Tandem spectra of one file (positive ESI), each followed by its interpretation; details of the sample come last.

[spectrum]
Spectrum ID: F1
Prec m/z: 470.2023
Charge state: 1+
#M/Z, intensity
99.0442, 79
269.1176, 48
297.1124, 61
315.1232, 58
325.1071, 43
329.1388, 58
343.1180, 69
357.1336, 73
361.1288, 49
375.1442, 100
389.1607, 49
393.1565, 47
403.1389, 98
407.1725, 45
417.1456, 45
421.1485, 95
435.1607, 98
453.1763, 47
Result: Ion C22H32NO10+, likely [M+NH4]+ of C22H28O10; structure open. RT = 6.1 min.
Annotated peaks: 99.0442 = C5H7O2+; 325.1071 = C19H17O5+; 329.1388 = C19H21O5+; 343.1180 = C19H19O6+; 357.1336 = C20H21O6+; 361.1288 = C19H21O7+; 375.1442 = C20H23O7+ (C2H9NO3 lost); 389.1607 = C21H25O7+ (CH7NO3 lost); 403.1389 = C21H23O8+ (CH9NO2 lost); 421.1485 = C21H25O9+ (CH7NO lost); 453.1763 = C22H29O10+ (NH3 lost)

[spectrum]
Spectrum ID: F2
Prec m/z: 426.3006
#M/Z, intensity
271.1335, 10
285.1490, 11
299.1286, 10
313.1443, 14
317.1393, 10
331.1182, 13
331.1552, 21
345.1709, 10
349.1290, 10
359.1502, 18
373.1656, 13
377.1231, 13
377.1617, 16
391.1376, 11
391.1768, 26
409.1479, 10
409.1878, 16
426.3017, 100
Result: Unknown. RT = 6.5 min

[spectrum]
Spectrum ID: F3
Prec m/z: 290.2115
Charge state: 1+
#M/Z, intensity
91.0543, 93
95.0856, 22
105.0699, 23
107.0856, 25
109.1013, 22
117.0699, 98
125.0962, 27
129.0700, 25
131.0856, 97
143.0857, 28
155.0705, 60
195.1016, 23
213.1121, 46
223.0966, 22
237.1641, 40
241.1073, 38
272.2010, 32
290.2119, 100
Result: Composition C18H28NO2+; not identified further. RT = 6.5 min.
Annotated peaks: 91.0543 = C7H7+; 95.0856 = C7H11+; 105.0699 = C8H9+; 107.0856 = C8H11+; 109.1013 = C8H13+; 117.0699 = C9H9+; 125.0962 = C8H13O+; 129.0700 = C10H9+; 131.0856 = C10H11+; 143.0857 = C11H11+; 237.1641 = C18H21+ (2 H2O + NH3 lost); 272.2010 = C18H26NO+ (H2O lost); 290.2119 = precursor

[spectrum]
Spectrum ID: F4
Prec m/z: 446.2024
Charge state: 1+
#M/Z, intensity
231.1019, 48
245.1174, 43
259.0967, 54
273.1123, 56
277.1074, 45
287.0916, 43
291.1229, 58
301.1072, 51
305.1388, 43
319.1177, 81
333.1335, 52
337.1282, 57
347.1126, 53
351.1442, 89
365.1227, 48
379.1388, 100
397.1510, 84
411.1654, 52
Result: Ion C20H32NO10+, likely [M+NH4]+ of C20H28O10; structure open. RT = 6.5 min.
Annotated peaks: 231.1019 = C14H15O3+; 245.1174 = C15H17O3+; 301.1072 = C17H17O5+; 305.1388 = C17H21O5+; 319.1177 = C17H19O6+; 333.1335 = C18H21O6+; 337.1282 = C17H21O7+; 347.1126 = C18H19O7+ (C2H13NO3 lost); 351.1442 = C18H23O7+ (C2H9NO3 lost); 365.1227 = C18H21O8+ (C2H11NO2 lost); 379.1388 = C19H23O8+ (CH9NO2 lost); 397.1510 = C19H25O9+ (CH7NO lost); 411.1654 = C20H27O9+ (H2O + NH3 lost)

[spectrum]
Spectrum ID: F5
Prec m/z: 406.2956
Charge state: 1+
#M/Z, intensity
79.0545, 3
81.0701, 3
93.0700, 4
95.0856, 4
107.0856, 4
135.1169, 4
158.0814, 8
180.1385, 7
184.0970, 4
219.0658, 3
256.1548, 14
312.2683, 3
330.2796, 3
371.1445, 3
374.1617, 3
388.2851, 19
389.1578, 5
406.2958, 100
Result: Composition C24H40NO4+; not identified further. RT = 6.7 min.
Annotated peaks: 79.0545 = C6H7+; 81.0701 = C6H9+; 93.0700 = C7H9+; 95.0856 = C7H11+; 107.0856 = C8H11+; 135.1169 = C10H15+; 158.0814 = C7H12NO3+; 180.1385 = C11H18NO+; 184.0970 = C9H14NO3+; 219.0658 = C12H11O4+; 256.1548 = C13H22NO4+; 312.2683 = C22H34N+ (C2H6O4 lost); 330.2796 = C22H36NO+ (C2H4O3 lost); 388.2851 = C24H38NO3+ (H2O lost); 406.2958 = precursor

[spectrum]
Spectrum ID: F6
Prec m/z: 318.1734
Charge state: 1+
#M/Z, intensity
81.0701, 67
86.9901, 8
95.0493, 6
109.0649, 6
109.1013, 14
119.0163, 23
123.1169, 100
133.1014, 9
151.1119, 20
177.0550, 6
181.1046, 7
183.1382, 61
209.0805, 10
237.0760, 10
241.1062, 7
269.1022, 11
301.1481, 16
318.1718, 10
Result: Composition C15H28NO4S+; not identified further. Class: Carboxylic acids and derivatives. RT = 6.7 min.
Annotated peaks: 81.0701 = C6H9+; 86.9901 = C3H3OS+; 95.0493 = C6H7O+; 109.0649 = C7H9O+; 109.1013 = C8H13+; 119.0163 = C4H7O2S+; 123.1169 = C9H15+; 133.1014 = C10H13+; 151.1119 = C10H15O+; 181.1046 = C11H17S+; 183.1382 = C11H19O2+; 301.1481 = C15H25O4S+ (NH3 lost); 318.1718 = precursor

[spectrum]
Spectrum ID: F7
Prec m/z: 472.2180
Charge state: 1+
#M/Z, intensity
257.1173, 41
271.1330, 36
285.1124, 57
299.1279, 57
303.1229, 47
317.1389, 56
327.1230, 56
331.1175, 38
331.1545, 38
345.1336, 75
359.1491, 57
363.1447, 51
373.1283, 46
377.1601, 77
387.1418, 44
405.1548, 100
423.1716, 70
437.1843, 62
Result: Composition C22H34NO10+; not identified further. RT = 6.7 min.
Annotated peaks: 257.1173 = C16H17O3+; 327.1230 = C19H19O5+; 331.1545 = C19H23O5+; 345.1336 = C19H21O6+; 359.1491 = C20H23O6+; 363.1447 = C19H23O7+; 373.1283 = C20H21O7+ (C2H13NO3 lost); 377.1601 = C20H25O7+ (C2H9NO3 lost); 405.1548 = C21H25O8+ (CH9NO2 lost)

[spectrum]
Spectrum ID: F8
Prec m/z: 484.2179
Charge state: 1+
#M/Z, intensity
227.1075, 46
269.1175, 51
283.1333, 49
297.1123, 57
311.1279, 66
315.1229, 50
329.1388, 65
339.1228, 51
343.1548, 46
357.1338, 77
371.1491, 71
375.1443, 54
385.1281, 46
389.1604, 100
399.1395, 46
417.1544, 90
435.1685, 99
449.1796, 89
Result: Ion C23H34NO10+, likely [M+NH4]+ of C23H30O10; structure open. RT = 6.8 min.
Annotated peaks: 227.1075 = C15H15O2+; 339.1228 = C20H19O5+; 343.1548 = C20H23O5+; 357.1338 = C20H21O6+; 371.1491 = C21H23O6+; 375.1443 = C20H23O7+; 385.1281 = C21H21O7+ (C2H13NO3 lost); 389.1604 = C21H25O7+ (C2H9NO3 lost); 417.1544 = C22H25O8+ (CH9NO2 lost)

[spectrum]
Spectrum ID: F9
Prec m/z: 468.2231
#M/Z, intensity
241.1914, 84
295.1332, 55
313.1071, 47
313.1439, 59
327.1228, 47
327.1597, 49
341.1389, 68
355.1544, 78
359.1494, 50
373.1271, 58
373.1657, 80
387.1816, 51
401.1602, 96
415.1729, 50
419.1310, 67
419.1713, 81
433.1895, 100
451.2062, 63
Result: No confident match or formula. RT = 6.9 min

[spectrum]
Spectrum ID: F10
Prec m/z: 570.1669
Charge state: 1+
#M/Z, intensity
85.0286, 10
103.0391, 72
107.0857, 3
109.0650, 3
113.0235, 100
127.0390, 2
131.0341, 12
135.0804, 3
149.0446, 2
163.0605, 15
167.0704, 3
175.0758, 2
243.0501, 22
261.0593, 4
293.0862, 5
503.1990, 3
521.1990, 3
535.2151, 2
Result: Composition C21H32NO17+; not identified further. Class: Carboxylic acids and derivatives. RT = 6.9 min.
Annotated peaks: 85.0286 = C4H5O2+; 103.0391 = C4H7O3+; 113.0235 = C5H5O3+; 131.0341 = C5H7O4+; 163.0605 = C6H11O5+; 243.0501 = C10H11O7+; 293.0862 = C11H17O9+

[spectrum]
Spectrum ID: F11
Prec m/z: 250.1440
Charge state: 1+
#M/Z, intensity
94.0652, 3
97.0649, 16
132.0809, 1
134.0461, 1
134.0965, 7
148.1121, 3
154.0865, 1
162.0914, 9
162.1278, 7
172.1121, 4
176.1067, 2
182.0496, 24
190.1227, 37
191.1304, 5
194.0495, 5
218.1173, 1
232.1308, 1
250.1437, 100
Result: Composition C14H20NO3+; not identified further. RT = 6.9 min.
Annotated peaks: 94.0652 = C6H8N+; 97.0649 = C6H9O+; 134.0965 = C9H12N+; 148.1121 = C10H14N+; 162.0914 = C10H12NO+ (C4H8O2 lost); 162.1278 = C11H16N+ (C3H4O3 lost); 172.1121 = C12H14N+ (C2H6O3 lost); 176.1067 = C11H14NO+ (C3H6O2 lost); 190.1227 = C12H16NO+ (C2H4O2 lost); 191.1304 = C12H17NO+•; 250.1437 = precursor

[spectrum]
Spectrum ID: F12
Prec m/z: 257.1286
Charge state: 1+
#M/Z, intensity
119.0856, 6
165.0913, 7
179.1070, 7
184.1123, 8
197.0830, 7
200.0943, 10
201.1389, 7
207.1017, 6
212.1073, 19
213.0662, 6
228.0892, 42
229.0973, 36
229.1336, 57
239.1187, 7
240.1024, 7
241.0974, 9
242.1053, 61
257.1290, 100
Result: Composition C15H17N2O2+; not identified further. RT = 7.2 min.
Annotated peaks: 119.0856 = C9H11+; 165.0913 = C10H13O2+ (C5H4N2 lost); 179.1070 = C11H15O2+ (C4H2N2 lost); 184.1123 = C13H14N+ (C2H3NO2 lost); 197.0830 = C13H11NO+•; 200.0943 = C12H12N2O+•; 201.1389 = C13H17N2+ (C2O2 lost); 212.1073 = C14H14NO+ (CH3NO lost); 213.0662 = C12H9N2O2+ (C3H8 lost); 228.0892 = C13H12N2O2+•; 229.0973 = C13H13N2O2+ (C2H4 lost); 229.1336 = C14H17N2O+ (CO lost); 239.1187 = C15H15N2O+ (H2O lost); 240.1024 = C15H14NO2+ (NH3 lost); 241.0974 = C14H13N2O2+ (CH4 lost); 242.1053 = C14H14N2O2+•; 257.1290 = precursor

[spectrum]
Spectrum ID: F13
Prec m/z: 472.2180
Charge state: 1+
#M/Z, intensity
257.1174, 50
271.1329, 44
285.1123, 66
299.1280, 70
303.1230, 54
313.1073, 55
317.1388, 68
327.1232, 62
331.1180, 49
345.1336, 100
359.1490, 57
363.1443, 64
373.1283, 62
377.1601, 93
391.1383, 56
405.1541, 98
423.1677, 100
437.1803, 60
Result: Ion C22H34NO10+, likely [M+NH4]+ of C22H30O10; structure open. RT = 7.3 min.
Annotated peaks: 257.1174 = C16H17O3+; 327.1232 = C19H19O5+; 345.1336 = C19H21O6+; 359.1490 = C20H23O6+; 363.1443 = C19H23O7+; 373.1283 = C20H21O7+ (C2H13NO3 lost); 377.1601 = C20H25O7+ (C2H9NO3 lost); 391.1383 = C20H23O8+ (C2H11NO2 lost); 405.1541 = C21H25O8+ (CH9NO2 lost); 437.1803 = C22H29O9+ (H2O + NH3 lost)

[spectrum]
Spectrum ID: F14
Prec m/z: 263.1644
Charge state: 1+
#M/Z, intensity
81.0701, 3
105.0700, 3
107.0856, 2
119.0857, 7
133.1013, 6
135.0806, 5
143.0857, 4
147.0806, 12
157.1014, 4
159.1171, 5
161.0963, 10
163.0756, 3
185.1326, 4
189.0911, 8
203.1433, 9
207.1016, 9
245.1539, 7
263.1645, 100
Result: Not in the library, but it fragments like Terrecyclic Acid (C=C1C(=O)CC2C3CCC(C(=O)O)C12CC3(C)C) offset by +14.0157 = +CH2. 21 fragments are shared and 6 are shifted. That gives C16H22O3 ([M+H]+). The link is tentative. RT = 7.5 min.
Annotated peaks: 105.0700 = C8H9+; 107.0856 = C8H11+; 119.0857 = C9H11+; 133.1013 = C10H13+; 143.0857 = C11H11+; 147.0806 = C10H11O+; 157.1014 = C12H13+; 159.1171 = C12H15+; 161.0963 = C11H13O+; 185.1326 = C14H17+ (C2H6O3 lost); 189.0911 = C12H13O2+ (C4H10O lost); 203.1433 = C14H19O+ (C2H4O2 lost); 207.1016 = C12H15O3+ (C4H8 lost); 245.1539 = C16H21O2+ (H2O lost); 263.1645 = precursor

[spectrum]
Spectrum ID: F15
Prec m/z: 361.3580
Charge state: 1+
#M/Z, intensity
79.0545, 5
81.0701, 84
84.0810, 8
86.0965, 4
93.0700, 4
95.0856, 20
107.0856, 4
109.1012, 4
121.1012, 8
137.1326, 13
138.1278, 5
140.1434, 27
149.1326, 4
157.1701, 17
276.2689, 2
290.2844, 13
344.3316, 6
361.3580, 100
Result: Ion C24H45N2+, likely [M+H]+ of C24H44N2; structure open. RT = 7.5 min.
Candidates for C24H44N2 [M+H]+, with the chance of each: CC(C)=CCCC(C)=CCCC(C)=CCN(CC=C(C)C)CCCCN (in silico), p=21%; not listed, p=79%
Annotated peaks: 79.0545 = C6H7+; 81.0701 = C6H9+; 84.0810 = C5H10N+; 86.0965 = C5H12N+; 93.0700 = C7H9+; 95.0856 = C7H11+; 107.0856 = C8H11+; 109.1012 = C8H13+; 121.1012 = C9H13+; 137.1326 = C10H17+; 138.1278 = C9H16N+; 140.1434 = C9H18N+; 149.1326 = C11H17+; 157.1701 = C9H21N2+; 290.2844 = C20H36N+ (C4H9N lost); 344.3316 = C24H42N+ (NH3 lost); 361.3580 = precursor

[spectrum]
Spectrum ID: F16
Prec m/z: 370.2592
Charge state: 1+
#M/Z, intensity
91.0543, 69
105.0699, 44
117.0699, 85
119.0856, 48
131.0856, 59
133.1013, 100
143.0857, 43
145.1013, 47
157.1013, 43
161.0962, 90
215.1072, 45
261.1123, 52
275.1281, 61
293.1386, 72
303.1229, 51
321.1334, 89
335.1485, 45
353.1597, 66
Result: Ion C20H36NO5+, likely [M+NH4]+ of C20H32O5; structure open. RT = 7.6 min.
Annotated peaks: 91.0543 = C7H7+; 105.0699 = C8H9+; 117.0699 = C9H9+; 119.0856 = C9H11+; 131.0856 = C10H11+; 133.1013 = C10H13+; 143.0857 = C11H11+; 145.1013 = C11H13+; 157.1013 = C12H13+; 161.0962 = C11H13O+

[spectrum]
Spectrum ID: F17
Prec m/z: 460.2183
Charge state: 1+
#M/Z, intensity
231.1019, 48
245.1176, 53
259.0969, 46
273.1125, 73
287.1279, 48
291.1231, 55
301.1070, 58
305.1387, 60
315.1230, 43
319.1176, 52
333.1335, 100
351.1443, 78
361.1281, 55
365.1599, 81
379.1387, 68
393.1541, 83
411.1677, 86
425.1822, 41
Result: Ion C21H34NO10+, likely [M+NH4]+ of C21H30O10; structure open. RT = 7.6 min.
Annotated peaks: 231.1019 = C14H15O3+; 245.1176 = C15H17O3+; 315.1230 = C18H19O5+; 333.1335 = C18H21O6+; 351.1443 = C18H23O7+; 361.1281 = C19H21O7+ (C2H13NO3 lost); 365.1599 = C19H25O7+ (C2H9NO3 lost); 379.1387 = C19H23O8+ (C2H11NO2 lost); 393.1541 = C20H25O8+ (CH9NO2 lost); 425.1822 = C21H29O9+ (H2O + NH3 lost)

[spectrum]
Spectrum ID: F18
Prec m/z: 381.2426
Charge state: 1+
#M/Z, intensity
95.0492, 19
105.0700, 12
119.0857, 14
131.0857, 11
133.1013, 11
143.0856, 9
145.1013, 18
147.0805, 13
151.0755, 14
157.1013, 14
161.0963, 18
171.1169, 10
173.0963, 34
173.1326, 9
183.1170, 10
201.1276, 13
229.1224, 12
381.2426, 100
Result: Best ion formula, uncertain: C25H33O3+. RT = 7.7 min.
Annotated peaks: 95.0492 = C6H7O+; 105.0700 = C8H9+; 119.0857 = C9H11+; 131.0857 = C10H11+; 133.1013 = C10H13+; 143.0856 = C11H11+; 145.1013 = C11H13+; 147.0805 = C10H11O+; 151.0755 = C9H11O2+; 157.1013 = C12H13+; 161.0963 = C11H13O+; 171.1169 = C13H15+; 173.0963 = C12H13O+; 173.1326 = C13H17+; 183.1170 = C14H15+; 201.1276 = C14H17O+; 229.1224 = C15H17O2+; 381.2426 = precursor

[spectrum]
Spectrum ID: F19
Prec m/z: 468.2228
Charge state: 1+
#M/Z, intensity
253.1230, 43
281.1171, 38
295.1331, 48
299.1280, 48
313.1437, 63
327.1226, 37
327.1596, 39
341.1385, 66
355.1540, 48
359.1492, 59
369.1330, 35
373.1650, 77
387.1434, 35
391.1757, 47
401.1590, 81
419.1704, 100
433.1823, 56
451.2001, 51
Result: Ion C23H34NO9+, likely [M+NH4]+ of C23H30O9; structure open. RT = 7.8 min.
Annotated peaks: 253.1230 = C17H17O2+; 327.1596 = C20H23O4+; 341.1385 = C20H21O5+; 355.1540 = C21H23O5+; 359.1492 = C20H23O6+; 369.1330 = C21H21O6+ (C2H13NO3 lost); 373.1650 = C21H25O6+ (C2H9NO3 lost); 387.1434 = C21H23O7+ (C2H11NO2 lost); 391.1757 = C21H27O7+ (C2H7NO2 lost); 401.1590 = C22H25O7+ (CH9NO2 lost); 419.1704 = C22H27O8+ (CH7NO lost)

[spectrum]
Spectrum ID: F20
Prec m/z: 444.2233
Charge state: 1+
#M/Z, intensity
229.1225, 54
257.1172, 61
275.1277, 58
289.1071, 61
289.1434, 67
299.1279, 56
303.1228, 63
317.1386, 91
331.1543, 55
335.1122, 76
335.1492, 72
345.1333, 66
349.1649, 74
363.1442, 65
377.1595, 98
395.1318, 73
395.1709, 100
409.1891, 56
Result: Ion C21H34NO9+, likely [M+NH4]+ of C21H30O9; structure open. RT = 7.8 min.
Annotated peaks: 229.1225 = C15H17O2+; 299.1279 = C18H19O4+; 317.1386 = C18H21O5+; 331.1543 = C19H23O5+; 335.1492 = C18H23O6+; 345.1333 = C19H21O6+ (C2H13NO3 lost); 349.1649 = C19H25O6+ (C2H9NO3 lost); 363.1442 = C19H23O7+ (C2H11NO2 lost); 377.1595 = C20H25O7+ (CH9NO2 lost); 395.1709 = C20H27O8+ (CH7NO lost)

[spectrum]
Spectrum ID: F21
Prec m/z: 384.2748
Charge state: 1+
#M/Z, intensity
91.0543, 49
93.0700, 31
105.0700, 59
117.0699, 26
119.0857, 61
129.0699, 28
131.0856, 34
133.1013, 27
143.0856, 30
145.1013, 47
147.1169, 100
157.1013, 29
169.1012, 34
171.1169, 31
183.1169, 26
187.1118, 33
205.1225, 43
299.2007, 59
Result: Composition C21H38NO5+; not identified further. RT = 8.0 min.
Annotated peaks: 91.0543 = C7H7+; 93.0700 = C7H9+; 105.0700 = C8H9+; 117.0699 = C9H9+; 119.0857 = C9H11+; 129.0699 = C10H9+; 131.0856 = C10H11+; 133.1013 = C10H13+; 143.0856 = C11H11+; 145.1013 = C11H13+; 147.1169 = C11H15+; 157.1013 = C12H13+; 169.1012 = C13H13+; 171.1169 = C13H15+; 183.1169 = C14H15+; 187.1118 = C13H15O+; 205.1225 = C13H17O2+; 299.2007 = C20H27O2+ (CH11NO3 lost)

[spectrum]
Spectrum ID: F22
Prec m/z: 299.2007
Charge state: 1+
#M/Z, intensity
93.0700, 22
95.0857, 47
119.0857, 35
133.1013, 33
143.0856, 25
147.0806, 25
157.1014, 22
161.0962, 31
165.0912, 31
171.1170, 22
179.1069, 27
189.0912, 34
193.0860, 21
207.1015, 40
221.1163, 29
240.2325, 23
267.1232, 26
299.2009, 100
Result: Composition C20H27O2+; not identified further. RT = 8.1 min.
Annotated peaks: 93.0700 = C7H9+; 95.0857 = C7H11+; 119.0857 = C9H11+; 133.1013 = C10H13+; 143.0856 = C11H11+; 147.0806 = C10H11O+; 157.1014 = C12H13+; 161.0962 = C11H13O+; 165.0912 = C10H13O2+; 171.1170 = C13H15+; 179.1069 = C11H15O2+; 189.0912 = C12H13O2+; 299.2009 = precursor

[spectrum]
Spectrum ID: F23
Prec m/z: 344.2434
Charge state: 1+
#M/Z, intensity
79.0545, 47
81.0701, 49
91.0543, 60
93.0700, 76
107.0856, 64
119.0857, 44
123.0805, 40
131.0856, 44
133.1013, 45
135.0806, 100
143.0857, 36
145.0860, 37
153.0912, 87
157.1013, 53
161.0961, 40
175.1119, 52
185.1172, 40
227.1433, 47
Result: Composition C18H34NO5+; not identified further. RT = 8.1 min.
Annotated peaks: 79.0545 = C6H7+; 81.0701 = C6H9+; 91.0543 = C7H7+; 93.0700 = C7H9+; 107.0856 = C8H11+; 119.0857 = C9H11+; 123.0805 = C8H11O+; 131.0856 = C10H11+; 133.1013 = C10H13+; 135.0806 = C9H11O+; 143.0857 = C11H11+; 145.0860 = C7H13O3+; 153.0912 = C9H13O2+; 157.1013 = C12H13+; 161.0961 = C11H13O+; 175.1119 = C12H15O+; 185.1172 = C10H17O3+; 227.1433 = C16H19O+

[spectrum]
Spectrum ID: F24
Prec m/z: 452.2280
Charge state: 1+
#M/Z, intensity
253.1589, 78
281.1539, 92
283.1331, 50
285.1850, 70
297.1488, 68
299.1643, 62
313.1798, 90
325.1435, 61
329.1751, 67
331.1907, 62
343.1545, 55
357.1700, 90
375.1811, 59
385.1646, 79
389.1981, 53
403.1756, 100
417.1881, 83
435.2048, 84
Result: Ion C23H34NO8+, likely [M+NH4]+ of C23H30O8; structure open. Class: Prenol lipids. RT = 8.2 min.
Annotated peaks: 253.1589 = C18H21O+; 285.1850 = C19H25O2+; 299.1643 = C19H23O3+; 313.1798 = C20H25O3+; 325.1435 = C20H21O4+; 329.1751 = C20H25O4+; 331.1907 = C20H27O4+; 343.1545 = C20H23O5+; 357.1700 = C21H25O5+ (C2H9NO3 lost); 375.1811 = C21H27O6+ (C2H7NO2 lost); 385.1646 = C22H25O6+ (CH9NO2 lost); 403.1756 = C22H27O7+ (CH7NO lost)

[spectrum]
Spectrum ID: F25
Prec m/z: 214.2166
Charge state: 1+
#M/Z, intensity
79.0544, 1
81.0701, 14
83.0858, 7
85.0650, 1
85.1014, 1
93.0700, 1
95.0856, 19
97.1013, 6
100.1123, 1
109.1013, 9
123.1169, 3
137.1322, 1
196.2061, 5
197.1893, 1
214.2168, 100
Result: Ion C13H28NO+, likely [M+H]+ of C13H27NO; structure open. RT = 8.2 min.
Candidates for C13H27NO [M+H]+, with the chance of each: 2-aminotridec-4-en-1-ol, CCCCCCCCC=CCC(N)CO, p=23%; 13-aminotridecan-2-one, CC(=O)CCCCCCCCCCCN, p=13%; 11-(oxiran-2-yl)undecan-1-amine, NCCCCCCCCCCCC1CO1, p=8%; not listed, p=56%
Annotated peaks: 81.0701 = C6H9+; 83.0858 = C6H11+; 85.1014 = C6H13+; 95.0856 = C7H11+; 97.1013 = C7H13+; 100.1123 = C6H14N+; 109.1013 = C8H13+; 137.1322 = C10H17+ (C3H11NO lost); 196.2061 = C13H26N+ (H2O lost); 214.2168 = precursor

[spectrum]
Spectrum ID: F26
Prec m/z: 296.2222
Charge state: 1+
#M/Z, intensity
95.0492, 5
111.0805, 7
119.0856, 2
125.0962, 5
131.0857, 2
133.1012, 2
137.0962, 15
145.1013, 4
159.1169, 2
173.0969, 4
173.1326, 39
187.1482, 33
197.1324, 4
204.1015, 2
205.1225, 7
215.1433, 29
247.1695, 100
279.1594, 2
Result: Ion C17H30NO3+, likely [M+NH4]+ of C17H26O3; structure open. RT = 8.2 min.
Annotated peaks: 95.0492 = C6H7O+; 111.0805 = C7H11O+; 125.0962 = C8H13O+; 137.0962 = C9H13O+; 187.1482 = C14H19+; 197.1324 = C15H17+ (C2H13NO3 lost); 215.1433 = C15H19O+ (C2H11NO2 lost); 247.1695 = C16H23O2+ (CH7NO lost)

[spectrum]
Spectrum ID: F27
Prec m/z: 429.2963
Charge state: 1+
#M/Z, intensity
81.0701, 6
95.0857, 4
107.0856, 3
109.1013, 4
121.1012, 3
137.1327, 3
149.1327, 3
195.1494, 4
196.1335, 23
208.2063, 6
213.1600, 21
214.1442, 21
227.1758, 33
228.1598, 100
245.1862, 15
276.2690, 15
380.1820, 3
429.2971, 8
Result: Ion C22H41N2O6+, likely [M+H]+ of C22H40N2O6; structure open. Class: Fatty Acyls. RT = 8.3 min.
Annotated peaks: 81.0701 = C6H9+; 195.1494 = C11H19N2O+; 196.1335 = C11H18NO2+; 208.2063 = C14H26N+; 213.1600 = C11H21N2O2+; 214.1442 = C11H20NO3+; 227.1758 = C12H23N2O2+; 228.1598 = C12H22NO3+; 245.1862 = C12H25N2O3+; 276.2690 = C19H34N+; 429.2971 = precursor

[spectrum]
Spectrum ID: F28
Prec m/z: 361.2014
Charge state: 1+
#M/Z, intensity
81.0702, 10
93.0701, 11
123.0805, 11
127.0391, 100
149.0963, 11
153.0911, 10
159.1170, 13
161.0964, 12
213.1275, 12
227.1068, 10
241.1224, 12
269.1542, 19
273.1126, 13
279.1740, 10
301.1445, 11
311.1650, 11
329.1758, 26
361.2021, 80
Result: Composition C21H29O5+; not identified further. RT = 8.4 min.
Annotated peaks: 81.0702 = C6H9+; 93.0701 = C7H9+; 123.0805 = C8H11O+; 127.0391 = C6H7O3+; 149.0963 = C10H13O+; 153.0911 = C9H13O2+; 159.1170 = C12H15+; 161.0964 = C11H13O+; 213.1275 = C15H17O+; 227.1068 = C15H15O2+; 241.1224 = C16H17O2+; 269.1542 = C18H21O2+ (C3H8O3 lost); 273.1126 = C16H17O4+ (C5H12O lost); 279.1740 = C20H23O+ (CH6O4 lost); 301.1445 = C18H21O4+ (C3H8O lost); 311.1650 = C20H23O3+ (CH6O2 lost); 329.1758 = C20H25O4+ (CH4O lost); 361.2021 = precursor

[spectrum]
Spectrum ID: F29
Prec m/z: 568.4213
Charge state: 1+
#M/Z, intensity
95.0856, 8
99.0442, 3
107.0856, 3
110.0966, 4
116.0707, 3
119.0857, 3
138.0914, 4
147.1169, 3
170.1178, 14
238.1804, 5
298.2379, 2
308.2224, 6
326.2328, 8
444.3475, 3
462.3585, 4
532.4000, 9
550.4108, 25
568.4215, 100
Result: Composition C32H58NO7+; not identified further. RT = 8.4 min.
Annotated peaks: 95.0856 = C7H11+; 99.0442 = C5H7O2+; 107.0856 = C8H11+; 110.0966 = C7H12N+; 116.0707 = C5H10NO2+; 119.0857 = C9H11+; 138.0914 = C8H12NO+; 147.1169 = C11H15+; 170.1178 = C9H16NO2+; 238.1804 = C14H24NO2+; 298.2379 = C17H32NO3+; 308.2224 = C18H30NO3+; 326.2328 = C18H32NO4+; 462.3585 = C28H48NO4+; 532.4000 = C32H54NO5+ (2 H2O lost); 550.4108 = C32H56NO6+ (H2O lost); 568.4215 = precursor

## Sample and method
Source given for the study: Ocean Environmental Samples
Mass spectrometer: Q Exactive
Study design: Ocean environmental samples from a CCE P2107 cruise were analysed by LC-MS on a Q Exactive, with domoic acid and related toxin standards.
Setting: ocean, CCE P2107 cruise
Method: Q Exactive
Project: 220420 CCEP2107JA EnvMetabOrbi
Keywords: Ocean
MassIVE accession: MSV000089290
